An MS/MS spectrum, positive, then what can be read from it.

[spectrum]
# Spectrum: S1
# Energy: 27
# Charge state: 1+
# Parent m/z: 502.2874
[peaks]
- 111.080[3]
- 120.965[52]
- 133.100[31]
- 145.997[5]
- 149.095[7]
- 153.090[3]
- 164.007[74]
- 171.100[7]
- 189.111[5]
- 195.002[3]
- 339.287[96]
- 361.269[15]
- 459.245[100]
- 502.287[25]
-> [M+Na]+ of C23H46NO7P. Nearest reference: LPE 18:1; the fit is partial. (lysophosphatidylethanolamine). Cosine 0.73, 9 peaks. RT 198 s.
Annotated peaks: 145.997 C2H6NNaO3P+ | 164.007 C2H8NNaO4P+ | 195.002 C3H9NaO6P+ | 361.269 C21H38NaO3+ | 459.245 C21H41NaO7P+ (loss of C2H5N) | 502.287 C23H46NNaO7P+ (precursor)

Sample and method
Source: Helicoverpa armigera
Acquired on: Thermo Fusion Tribrid Orbitrap
This injection: method: positive mode; treatment: artificial diet (control); medium: artificial diet; material: whole larvae; time: early response (0.5-6 h); sample source: Early
Data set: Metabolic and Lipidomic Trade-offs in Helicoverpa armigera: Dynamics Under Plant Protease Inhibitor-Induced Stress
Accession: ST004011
